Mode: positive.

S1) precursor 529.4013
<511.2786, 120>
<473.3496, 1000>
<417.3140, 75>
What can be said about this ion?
Composition C32H53N2O4+; not identified further. Another ion of the same compound would help confirm this. Estimated probability 0.97. Elutes at 1895 s.

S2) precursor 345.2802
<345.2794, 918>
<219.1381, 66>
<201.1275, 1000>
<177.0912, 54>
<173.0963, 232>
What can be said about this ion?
Composition C23H37O2+; not identified further. Estimated probability 0.97. Elutes at 1717 s.
Peaks: m/z 345.2794 precursor | m/z 219.1381 C14H19O2+ | m/z 201.1275 C14H17O+ | m/z 177.0912 C11H13O2+ | m/z 173.0963 C12H13O+

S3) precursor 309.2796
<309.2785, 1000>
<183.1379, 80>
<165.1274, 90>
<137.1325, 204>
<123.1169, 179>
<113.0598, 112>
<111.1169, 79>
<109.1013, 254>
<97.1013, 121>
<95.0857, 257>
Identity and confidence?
Composition C20H37O2+; not identified further. Estimated probability 1.00. Elutes at 1550 s.
Peaks: m/z 309.2785 precursor | m/z 183.1379 C11H19O2+ | m/z 165.1274 C11H17O+ | m/z 137.1325 C10H17+ | m/z 123.1169 C9H15+ | m/z 113.0598 C6H9O2+ | m/z 111.1169 C8H15+ | m/z 109.1013 C8H13+ | m/z 97.1013 C7H13+ | m/z 95.0857 C7H11+

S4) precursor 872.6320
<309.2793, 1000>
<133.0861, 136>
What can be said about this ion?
Ion C44H90NO15+, likely [M+NH4]+ of C44H86O15; structure open. Estimated probability 0.91. Elutes at 1404 s.
Peaks: m/z 309.2793 C20H37O2+ | m/z 133.0861 C6H13O3+
Structure candidates for C44H86O15 [M+NH4]+, most likely first: CCCCCCCCC=CCCCCCCCC(=O)OCCOCCOCCOCCOCCOCCOCCOCCOCCOCCOCCOCCOCCO (in silico) (0.20) | none of these (0.80)

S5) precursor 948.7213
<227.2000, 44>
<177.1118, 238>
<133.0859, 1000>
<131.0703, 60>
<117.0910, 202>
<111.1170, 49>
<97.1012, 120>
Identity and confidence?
Ion C48H102NO16+, likely [M+NH4]+ of C48H98O16; structure open. Class: Organooxygen compounds. Estimated probability 0.91. Elutes at 1812 s.
Peaks: m/z 227.2000 C14H27O2+ | m/z 177.1118 C8H17O4+ | m/z 133.0859 C6H13O3+ | m/z 131.0703 C6H11O3+ | m/z 117.0910 C6H13O2+ | m/z 111.1170 C8H15+ | m/z 97.1012 C7H13+
Structure candidates for C48H98O16 [M+NH4]+, most likely first: CCCCCCCCCCCCCCCCCCOCCOCCOCCOCCOCCOCCOCCOCCOCCOCCOCCOCCOCCOCCOCCO (0.60) | none of these (0.40)

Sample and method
Species: Homo sapiens
Instrument: LTQ Orbitrap Velos
Study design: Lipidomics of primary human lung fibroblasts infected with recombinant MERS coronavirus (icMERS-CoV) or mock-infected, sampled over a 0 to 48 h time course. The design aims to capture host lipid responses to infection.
Sample metadata: material: primary lung fibroblasts; treatment: mock infection (control); time: 12 h; method: lipidomics LC-MS/MS, HSST3 column, positive mode
Data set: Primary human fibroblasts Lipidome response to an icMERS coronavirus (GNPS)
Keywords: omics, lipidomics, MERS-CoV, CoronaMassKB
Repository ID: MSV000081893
